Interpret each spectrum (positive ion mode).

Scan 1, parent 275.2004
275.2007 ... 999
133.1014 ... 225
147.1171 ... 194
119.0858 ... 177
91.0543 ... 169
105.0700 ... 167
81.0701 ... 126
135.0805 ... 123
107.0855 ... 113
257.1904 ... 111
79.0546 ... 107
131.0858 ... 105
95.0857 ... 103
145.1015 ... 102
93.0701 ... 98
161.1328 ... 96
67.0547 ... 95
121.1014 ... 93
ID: Ion formula C18H27O2+; adduct and structure open. Class: Fatty Acyls. (p = 1.00). RT 5.2 min.
Fragment ions: 67.0547 C5H7+ | 79.0546 C6H7+ | 81.0701 C6H9+ | 91.0543 C7H7+ | 93.0701 C7H9+ | 95.0857 C7H11+ | 105.0700 C8H9+ | 107.0855 C8H11+ | 119.0858 C9H11+ | 121.1014 C9H13+ | 131.0858 C10H11+ | 133.1014 C10H13+ | 135.0805 C9H11O+ | 145.1015 C11H13+ | 147.1171 C11H15+ | 161.1328 C12H17+ | 257.1904 C18H25O+ | 275.2007 precursor

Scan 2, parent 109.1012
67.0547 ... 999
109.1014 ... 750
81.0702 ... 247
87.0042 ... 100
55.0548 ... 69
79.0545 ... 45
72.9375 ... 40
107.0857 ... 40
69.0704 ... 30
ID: Ion formula C8H13+; adduct and structure open. (p = 1.00). RT 5.3 min.
Fragment ions: 55.0548 C4H7+ | 67.0547 C5H7+ | 79.0545 C6H7+ | 81.0702 C6H9+ | 109.1014 precursor

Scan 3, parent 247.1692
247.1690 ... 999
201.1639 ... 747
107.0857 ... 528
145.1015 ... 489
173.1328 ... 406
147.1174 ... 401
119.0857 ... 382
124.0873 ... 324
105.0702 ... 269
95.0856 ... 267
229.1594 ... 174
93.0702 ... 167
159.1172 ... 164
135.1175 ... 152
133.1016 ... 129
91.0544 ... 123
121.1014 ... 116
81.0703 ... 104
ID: Ion formula C16H23O2+; adduct and structure open. (p = 1.00). RT 5.4 min.
Fragment ions: 81.0703 C6H9+ | 91.0544 C7H7+ | 93.0702 C7H9+ | 95.0856 C7H11+ | 105.0702 C8H9+ | 107.0857 C8H11+ | 119.0857 C9H11+ | 121.1014 C9H13+ | 133.1016 C10H13+ | 135.1175 C10H15+ | 145.1015 C11H13+ | 147.1174 C11H15+ | 159.1172 C12H15+ | 173.1328 C13H17+ | 201.1639 C15H21+ | 229.1594 C16H21O+ | 247.1690 precursor

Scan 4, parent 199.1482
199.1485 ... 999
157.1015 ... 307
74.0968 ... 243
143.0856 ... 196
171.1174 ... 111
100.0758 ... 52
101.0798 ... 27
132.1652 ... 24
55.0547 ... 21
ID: Ion formula C15H19+; adduct and structure open. (p = 1.00). RT 5.5 min.
Fragment ions: 55.0547 C4H7+ | 143.0856 C11H11+ | 157.1015 C12H13+ | 171.1174 C13H15+ | 199.1485 precursor

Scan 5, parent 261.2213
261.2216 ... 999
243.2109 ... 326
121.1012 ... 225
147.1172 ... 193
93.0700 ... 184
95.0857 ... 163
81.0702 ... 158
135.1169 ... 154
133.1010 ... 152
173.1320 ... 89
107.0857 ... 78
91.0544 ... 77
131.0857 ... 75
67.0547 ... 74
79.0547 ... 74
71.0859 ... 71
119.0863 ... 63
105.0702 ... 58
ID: Ion formula C18H29O+; adduct and structure open. Class: Fatty Acyls. (p = 1.00). RT 5.5 min.
Fragment ions: 67.0547 C5H7+ | 71.0859 C5H11+ | 79.0547 C6H7+ | 81.0702 C6H9+ | 91.0544 C7H7+ | 93.0700 C7H9+ | 95.0857 C7H11+ | 105.0702 C8H9+ | 107.0857 C8H11+ | 119.0863 C9H11+ | 121.1012 C9H13+ | 131.0857 C10H11+ | 133.1010 C10H13+ | 135.1169 C10H15+ | 147.1172 C11H15+ | 173.1320 C13H17+ | 243.2109 C18H27+ | 261.2216 precursor

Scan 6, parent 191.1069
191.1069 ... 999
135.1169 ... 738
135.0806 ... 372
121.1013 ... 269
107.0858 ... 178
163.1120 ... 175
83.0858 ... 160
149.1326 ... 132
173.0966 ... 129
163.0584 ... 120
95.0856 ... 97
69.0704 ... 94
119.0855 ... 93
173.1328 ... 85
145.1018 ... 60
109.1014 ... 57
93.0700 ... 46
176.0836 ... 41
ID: Ion formula C12H15O2+; adduct and structure open. (p = 1.00). RT 5.5 min.
Fragment ions: 69.0704 C5H9+ | 83.0858 C6H11+ | 93.0700 C7H9+ | 95.0856 C7H11+ | 107.0858 C8H11+ | 109.1014 C8H13+ | 119.0855 C9H11+ | 121.1013 C9H13+ | 135.0806 C9H11O+ | 135.1169 C10H15+ | 145.1018 C11H13+ | 163.1120 C11H15O+ | 173.0966 C12H13O+ | 191.1069 precursor

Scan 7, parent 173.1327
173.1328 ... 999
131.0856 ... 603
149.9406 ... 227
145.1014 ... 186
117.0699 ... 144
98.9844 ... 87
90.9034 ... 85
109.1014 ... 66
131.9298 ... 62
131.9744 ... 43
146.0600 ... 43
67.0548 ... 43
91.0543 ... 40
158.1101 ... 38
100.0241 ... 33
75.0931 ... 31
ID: Ion formula C13H17+; adduct and structure open. (p = 0.99). RT 5.6 min.
Candidates for C13H18O [M+H-H2O]+, with the chance of each: 4,6,7-trimethyl-1,2,3,4-tetrahydronaphthalen-1-ol, Cc1cc2c(cc1C)C(O)CCC2C 10% | 2,2,4,7-tetramethyl-1,3-dihydroinden-1-ol, Cc1ccc(C)c2c1CC(C)(C)C2O 4% | something else 86%
Fragment ions: 67.0548 C5H7+ | 91.0543 C7H7+ | 109.1014 C8H13+ | 117.0699 C9H9+ | 131.0856 C10H11+ | 145.1014 C11H13+ | 173.1328 precursor

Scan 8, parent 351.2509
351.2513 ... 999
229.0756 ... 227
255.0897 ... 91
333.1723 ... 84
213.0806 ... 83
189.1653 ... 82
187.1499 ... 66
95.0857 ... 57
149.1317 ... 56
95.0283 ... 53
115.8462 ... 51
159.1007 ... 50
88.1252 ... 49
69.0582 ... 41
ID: No annotation. RT 5.6 min.

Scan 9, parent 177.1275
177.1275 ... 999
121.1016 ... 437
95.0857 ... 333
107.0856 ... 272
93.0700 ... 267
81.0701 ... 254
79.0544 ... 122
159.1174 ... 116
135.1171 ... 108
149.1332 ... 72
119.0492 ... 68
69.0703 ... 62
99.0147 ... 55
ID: Ion formula C12H17O+; adduct and structure open. (p = 1.00). RT 5.7 min.
Fragment ions: 69.0703 C5H9+ | 79.0544 C6H7+ | 81.0701 C6H9+ | 93.0700 C7H9+ | 95.0857 C7H11+ | 107.0856 C8H11+ | 119.0492 C8H7O+ | 121.1016 C9H13+ | 135.1171 C10H15+ | 149.1332 C11H17+ | 159.1174 C12H15+ | 177.1275 precursor

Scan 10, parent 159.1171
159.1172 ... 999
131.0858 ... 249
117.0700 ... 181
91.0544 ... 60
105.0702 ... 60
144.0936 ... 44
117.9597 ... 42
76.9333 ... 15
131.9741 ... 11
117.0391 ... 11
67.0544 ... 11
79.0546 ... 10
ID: Ion formula C12H15+; adduct and structure open. May be an in-source fragment. (p = 1.00). RT 5.7 min.
Fragment ions: 67.0544 C5H7+ | 91.0544 C7H7+ | 105.0702 C8H9+ | 117.0700 C9H9+ | 131.0858 C10H11+ | 144.0936 C11H12+• | 159.1172 precursor

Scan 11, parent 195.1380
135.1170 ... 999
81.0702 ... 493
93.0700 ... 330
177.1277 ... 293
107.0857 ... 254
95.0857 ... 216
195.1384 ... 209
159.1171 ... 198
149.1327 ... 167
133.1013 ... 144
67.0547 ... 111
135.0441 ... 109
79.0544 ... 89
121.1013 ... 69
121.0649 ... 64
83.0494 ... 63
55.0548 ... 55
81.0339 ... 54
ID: Ion formula C12H19O2+; adduct and structure open. (p = 1.00). RT 5.7 min.
Fragment ions: 55.0548 C4H7+ | 67.0547 C5H7+ | 79.0544 C6H7+ | 81.0339 C5H5O+ | 81.0702 C6H9+ | 83.0494 C5H7O+ | 93.0700 C7H9+ | 95.0857 C7H11+ | 107.0857 C8H11+ | 121.0649 C8H9O+ | 121.1013 C9H13+ | 133.1013 C10H13+ | 135.1170 C10H15+ | 149.1327 C11H17+ | 159.1171 C12H15+ | 177.1277 C12H17O+ | 195.1384 precursor

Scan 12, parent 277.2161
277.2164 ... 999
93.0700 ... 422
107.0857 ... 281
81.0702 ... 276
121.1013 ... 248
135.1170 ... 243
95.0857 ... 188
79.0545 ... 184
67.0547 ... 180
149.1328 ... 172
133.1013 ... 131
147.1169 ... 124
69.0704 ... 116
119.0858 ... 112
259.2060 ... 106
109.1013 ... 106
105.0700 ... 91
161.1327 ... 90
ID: Ion formula C18H29O2+; adduct and structure open. (p = 1.00). RT 5.7 min.
Fragment ions: 67.0547 C5H7+ | 69.0704 C5H9+ | 79.0545 C6H7+ | 81.0702 C6H9+ | 93.0700 C7H9+ | 95.0857 C7H11+ | 105.0700 C8H9+ | 107.0857 C8H11+ | 109.1013 C8H13+ | 119.0858 C9H11+ | 121.1013 C9H13+ | 133.1013 C10H13+ | 135.1170 C10H15+ | 147.1169 C11H15+ | 149.1328 C11H17+ | 161.1327 C12H17+ | 259.2060 C18H27O+ | 277.2164 precursor

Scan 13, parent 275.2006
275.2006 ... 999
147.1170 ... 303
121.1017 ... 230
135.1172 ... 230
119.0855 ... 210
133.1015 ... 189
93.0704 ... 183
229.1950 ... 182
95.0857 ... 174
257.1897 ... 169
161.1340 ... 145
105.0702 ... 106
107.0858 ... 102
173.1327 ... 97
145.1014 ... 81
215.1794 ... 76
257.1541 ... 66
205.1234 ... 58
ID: Ion formula C18H27O2+; adduct and structure open. (p = 1.00). RT 5.8 min.
Fragment ions: 93.0704 C7H9+ | 95.0857 C7H11+ | 105.0702 C8H9+ | 107.0858 C8H11+ | 119.0855 C9H11+ | 121.1017 C9H13+ | 133.1015 C10H13+ | 135.1172 C10H15+ | 145.1014 C11H13+ | 147.1170 C11H15+ | 173.1327 C13H17+ | 205.1234 C13H17O2+ | 215.1794 C16H23+ | 229.1950 C17H25+ | 257.1897 C18H25O+ | 275.2006 precursor

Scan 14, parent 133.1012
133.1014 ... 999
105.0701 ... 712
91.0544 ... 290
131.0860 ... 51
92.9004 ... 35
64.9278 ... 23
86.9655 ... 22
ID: Ion formula C10H13+; adduct and structure open. (p = 1.00). RT 5.8 min.
Fragment ions: 91.0544 C7H7+ | 105.0701 C8H9+ | 133.1014 precursor

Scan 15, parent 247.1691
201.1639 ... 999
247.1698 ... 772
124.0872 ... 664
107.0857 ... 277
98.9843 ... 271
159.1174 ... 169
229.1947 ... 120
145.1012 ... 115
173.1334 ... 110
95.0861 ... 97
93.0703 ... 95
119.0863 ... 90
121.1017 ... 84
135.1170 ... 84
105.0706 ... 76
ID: Ion formula C16H23O2+; adduct and structure open. (p = 1.00). RT 6.0 min.
Fragment ions: 93.0703 C7H9+ | 95.0861 C7H11+ | 105.0706 C8H9+ | 107.0857 C8H11+ | 119.0863 C9H11+ | 121.1017 C9H13+ | 135.1170 C10H15+ | 145.1012 C11H13+ | 159.1174 C12H15+ | 173.1334 C13H17+ | 201.1639 C15H21+ | 247.1698 precursor

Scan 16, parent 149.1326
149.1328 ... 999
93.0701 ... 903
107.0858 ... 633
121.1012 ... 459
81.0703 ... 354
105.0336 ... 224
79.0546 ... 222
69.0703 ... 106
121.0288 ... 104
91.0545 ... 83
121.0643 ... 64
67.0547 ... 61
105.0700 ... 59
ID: Ion formula C11H17+; adduct and structure open. (p = 1.00). RT 6.0 min.
Fragment ions: 67.0547 C5H7+ | 69.0703 C5H9+ | 79.0546 C6H7+ | 81.0703 C6H9+ | 91.0545 C7H7+ | 93.0701 C7H9+ | 105.0700 C8H9+ | 107.0858 C8H11+ | 121.1012 C9H13+ | 149.1328 precursor

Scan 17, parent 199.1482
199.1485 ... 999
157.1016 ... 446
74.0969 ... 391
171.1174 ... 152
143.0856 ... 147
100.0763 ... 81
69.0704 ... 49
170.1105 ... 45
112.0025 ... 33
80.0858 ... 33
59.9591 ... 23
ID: Ion formula C15H19+; adduct and structure open. (p = 1.00). RT 6.1 min.
Fragment ions: 69.0704 C5H9+ | 143.0856 C11H11+ | 157.1016 C12H13+ | 171.1174 C13H15+ | 199.1485 precursor

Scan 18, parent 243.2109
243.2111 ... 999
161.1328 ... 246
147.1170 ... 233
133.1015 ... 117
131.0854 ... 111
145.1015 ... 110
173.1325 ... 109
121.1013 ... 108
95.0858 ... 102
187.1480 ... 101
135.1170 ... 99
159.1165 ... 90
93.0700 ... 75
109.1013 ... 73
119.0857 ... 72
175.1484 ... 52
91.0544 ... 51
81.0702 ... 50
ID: Ion formula C18H27+; adduct and structure open. (p = 1.00). RT 6.2 min.
Candidates for C18H28O [M+H-H2O]+, with the chance of each: CCC=CCC=CCC=CC=CC(O)CC=CCC (in silico) 4% | CCC=CCC=CC=CC(O)CC=CCC=CCC (in silico) 3% | CCC=CCC=CCC=CCC=CC=CC(O)CC (in silico) 3% | something else 90%
Fragment ions: 81.0702 C6H9+ | 91.0544 C7H7+ | 93.0700 C7H9+ | 95.0858 C7H11+ | 109.1013 C8H13+ | 119.0857 C9H11+ | 121.1013 C9H13+ | 131.0854 C10H11+ | 133.1015 C10H13+ | 135.1170 C10H15+ | 145.1015 C11H13+ | 147.1170 C11H15+ | 159.1165 C12H15+ | 161.1328 C12H17+ | 173.1325 C13H17+ | 175.1484 C13H19+ | 187.1480 C14H19+ | 243.2111 precursor

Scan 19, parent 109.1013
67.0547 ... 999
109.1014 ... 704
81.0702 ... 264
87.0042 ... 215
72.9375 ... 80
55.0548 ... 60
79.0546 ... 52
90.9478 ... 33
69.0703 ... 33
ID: Ion formula C8H13+; adduct and structure open. (p = 1.00). RT 6.2 min.
Fragment ions: 55.0548 C4H7+ | 67.0547 C5H7+ | 79.0546 C6H7+ | 81.0702 C6H9+ | 109.1014 precursor

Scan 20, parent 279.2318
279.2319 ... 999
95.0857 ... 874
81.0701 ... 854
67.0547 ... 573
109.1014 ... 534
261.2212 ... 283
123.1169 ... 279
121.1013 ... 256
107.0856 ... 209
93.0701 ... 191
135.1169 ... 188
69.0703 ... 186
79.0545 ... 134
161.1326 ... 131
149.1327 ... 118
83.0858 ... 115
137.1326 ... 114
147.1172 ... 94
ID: Ion formula C18H31O2+; adduct and structure open. Class: Fatty Acyls. (p = 1.00). RT 6.2 min.
Fragment ions: 67.0547 C5H7+ | 69.0703 C5H9+ | 79.0545 C6H7+ | 81.0701 C6H9+ | 83.0858 C6H11+ | 93.0701 C7H9+ | 95.0857 C7H11+ | 107.0856 C8H11+ | 109.1014 C8H13+ | 121.1013 C9H13+ | 123.1169 C9H15+ | 135.1169 C10H15+ | 137.1326 C10H17+ | 147.1172 C11H15+ | 149.1327 C11H17+ | 161.1326 C12H17+ | 261.2212 C18H29O+ | 279.2319 precursor

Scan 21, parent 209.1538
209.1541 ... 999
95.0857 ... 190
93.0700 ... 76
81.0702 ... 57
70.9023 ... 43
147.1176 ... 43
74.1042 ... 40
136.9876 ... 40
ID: Ion formula C13H21O2+; adduct and structure open. (p = 0.99). RT 6.3 min.
Candidates for C13H20O2 [M+H]+, with the chance of each: Isobornyl acrylate, C=CC(=O)OC1CC2CCC1(C)C2(C)C 17% | 13-oxatetracyclo[6.4.1.12,6.01,8]tetradecan-14-ol, OC1C2CCCC1C13CCCCC1(C2)O3 4% | (1,7-dimethyl-7-bicyclo[2.2.1]heptanyl)methyl prop-2-enoate, C=CC(=O)OCC1(C)C2CCC1(C)CC2 3% | something else 76%
Fragment ions: 81.0702 C6H9+ | 93.0700 C7H9+ | 95.0857 C7H11+ | 147.1176 C11H15+ | 209.1541 precursor

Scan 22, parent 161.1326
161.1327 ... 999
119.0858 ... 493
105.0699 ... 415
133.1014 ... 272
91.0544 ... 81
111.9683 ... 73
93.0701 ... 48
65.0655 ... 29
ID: Ion formula C12H17+; adduct and structure open. (p = 1.00). RT 6.3 min.
Fragment ions: 91.0544 C7H7+ | 93.0701 C7H9+ | 105.0699 C8H9+ | 119.0858 C9H11+ | 133.1014 C10H13+ | 161.1327 precursor

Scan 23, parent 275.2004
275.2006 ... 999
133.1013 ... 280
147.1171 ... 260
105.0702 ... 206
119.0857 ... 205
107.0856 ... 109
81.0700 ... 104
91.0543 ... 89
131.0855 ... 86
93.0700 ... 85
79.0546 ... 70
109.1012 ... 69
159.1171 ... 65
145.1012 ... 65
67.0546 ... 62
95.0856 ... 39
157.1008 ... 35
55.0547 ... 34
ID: Ion formula C18H27O2+; adduct and structure open. Class: Fatty Acyls. (p = 1.00). RT 6.3 min.
Fragment ions: 55.0547 C4H7+ | 67.0546 C5H7+ | 79.0546 C6H7+ | 81.0700 C6H9+ | 91.0543 C7H7+ | 93.0700 C7H9+ | 95.0856 C7H11+ | 105.0702 C8H9+ | 107.0856 C8H11+ | 109.1012 C8H13+ | 119.0857 C9H11+ | 131.0855 C10H11+ | 133.1013 C10H13+ | 145.1012 C11H13+ | 147.1171 C11H15+ | 157.1008 C12H13+ | 159.1171 C12H15+ | 275.2006 precursor

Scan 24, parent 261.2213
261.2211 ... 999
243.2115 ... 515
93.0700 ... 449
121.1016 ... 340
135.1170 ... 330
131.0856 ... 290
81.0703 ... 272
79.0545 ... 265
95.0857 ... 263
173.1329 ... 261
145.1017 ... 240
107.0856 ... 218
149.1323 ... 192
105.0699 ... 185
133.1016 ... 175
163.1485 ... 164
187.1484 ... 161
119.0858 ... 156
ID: Ion formula C18H29O+; adduct and structure open. (p = 1.00). RT 6.3 min.
Fragment ions: 79.0545 C6H7+ | 81.0703 C6H9+ | 93.0700 C7H9+ | 95.0857 C7H11+ | 105.0699 C8H9+ | 107.0856 C8H11+ | 119.0858 C9H11+ | 121.1016 C9H13+ | 131.0856 C10H11+ | 133.1016 C10H13+ | 135.1170 C10H15+ | 145.1017 C11H13+ | 149.1323 C11H17+ | 163.1485 C12H19+ | 173.1329 C13H17+ | 187.1484 C14H19+ | 243.2115 C18H27+ | 261.2211 precursor

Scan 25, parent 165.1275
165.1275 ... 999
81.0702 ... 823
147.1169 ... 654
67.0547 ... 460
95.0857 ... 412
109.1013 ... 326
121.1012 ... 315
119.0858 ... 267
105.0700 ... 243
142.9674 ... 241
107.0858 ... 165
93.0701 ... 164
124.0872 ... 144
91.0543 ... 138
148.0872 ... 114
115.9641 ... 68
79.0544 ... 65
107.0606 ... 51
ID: Ion formula C11H17O+; adduct and structure open. Class: Organooxygen compounds. (p = 1.00). RT 6.5 min.
Fragment ions: 67.0547 C5H7+ | 79.0544 C6H7+ | 81.0702 C6H9+ | 91.0543 C7H7+ | 93.0701 C7H9+ | 95.0857 C7H11+ | 105.0700 C8H9+ | 107.0858 C8H11+ | 109.1013 C8H13+ | 119.0858 C9H11+ | 121.1012 C9H13+ | 147.1169 C11H15+ | 165.1275 precursor

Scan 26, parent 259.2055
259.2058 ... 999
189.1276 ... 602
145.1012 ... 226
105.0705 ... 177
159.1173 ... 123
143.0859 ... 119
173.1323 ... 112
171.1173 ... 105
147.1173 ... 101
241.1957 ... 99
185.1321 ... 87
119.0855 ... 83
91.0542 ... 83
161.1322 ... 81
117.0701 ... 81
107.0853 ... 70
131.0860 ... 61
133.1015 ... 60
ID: Ion formula C18H27O+; adduct and structure open. (p = 1.00). RT 6.5 min.
Fragment ions: 91.0542 C7H7+ | 105.0705 C8H9+ | 107.0853 C8H11+ | 117.0701 C9H9+ | 119.0855 C9H11+ | 131.0860 C10H11+ | 133.1015 C10H13+ | 143.0859 C11H11+ | 145.1012 C11H13+ | 147.1173 C11H15+ | 159.1173 C12H15+ | 161.1322 C12H17+ | 171.1173 C13H15+ | 173.1323 C13H17+ | 185.1321 C14H17+ | 189.1276 C13H17O+ | 241.1957 C18H25+ | 259.2058 precursor

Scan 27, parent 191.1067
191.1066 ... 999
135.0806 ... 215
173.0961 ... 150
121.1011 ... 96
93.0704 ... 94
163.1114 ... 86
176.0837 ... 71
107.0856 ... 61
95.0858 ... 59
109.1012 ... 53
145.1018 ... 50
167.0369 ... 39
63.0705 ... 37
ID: Ion formula C12H15O2+; adduct and structure open. (p = 1.00). RT 6.5 min.
Fragment ions: 93.0704 C7H9+ | 95.0858 C7H11+ | 107.0856 C8H11+ | 109.1012 C8H13+ | 121.1011 C9H13+ | 135.0806 C9H11O+ | 145.1018 C11H13+ | 163.1114 C11H15O+ | 173.0961 C12H13O+ | 176.0837 C11H12O2+• | 191.1066 precursor

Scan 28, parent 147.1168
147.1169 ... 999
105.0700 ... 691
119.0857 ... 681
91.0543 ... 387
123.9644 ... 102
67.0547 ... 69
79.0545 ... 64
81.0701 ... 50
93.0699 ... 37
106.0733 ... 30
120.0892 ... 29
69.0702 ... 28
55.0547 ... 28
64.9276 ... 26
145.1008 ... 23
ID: Ion formula C11H15+; adduct and structure open. (p = 1.00). RT 6.6 min.
Fragment ions: 67.0547 C5H7+ | 69.0702 C5H9+ | 79.0545 C6H7+ | 81.0701 C6H9+ | 91.0543 C7H7+ | 93.0699 C7H9+ | 105.0700 C8H9+ | 119.0857 C9H11+ | 147.1169 precursor

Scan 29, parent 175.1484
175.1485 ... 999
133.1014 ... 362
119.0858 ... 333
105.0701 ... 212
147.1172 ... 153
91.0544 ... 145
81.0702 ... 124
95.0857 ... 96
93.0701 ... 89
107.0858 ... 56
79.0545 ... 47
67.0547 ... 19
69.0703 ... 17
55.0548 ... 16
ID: Ion formula C13H19+; adduct and structure open. (p = 1.00). RT 6.6 min.
Fragment ions: 55.0548 C4H7+ | 67.0547 C5H7+ | 69.0703 C5H9+ | 79.0545 C6H7+ | 81.0702 C6H9+ | 91.0544 C7H7+ | 93.0701 C7H9+ | 95.0857 C7H11+ | 105.0701 C8H9+ | 107.0858 C8H11+ | 119.0858 C9H11+ | 133.1014 C10H13+ | 147.1172 C11H15+ | 175.1485 precursor

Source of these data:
Organism or sample type: Mus musculus
Instrument: Q Exactive
Study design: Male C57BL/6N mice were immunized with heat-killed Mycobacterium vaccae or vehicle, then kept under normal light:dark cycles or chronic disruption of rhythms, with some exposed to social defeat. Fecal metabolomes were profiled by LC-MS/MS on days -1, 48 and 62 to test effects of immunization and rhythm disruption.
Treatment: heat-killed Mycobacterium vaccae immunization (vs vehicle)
Social defeat: SHC
Latitude and longitude as deposited: 40.10 N, 107.25 W
Method: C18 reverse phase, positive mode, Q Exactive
Time: day 62
Setting: chronic disruption of rhythms
Strain: C57BL/6N
Material: feces
Project: ONR Primary - Stool
Keywords: GNPS, stool, sleep, metabolomics
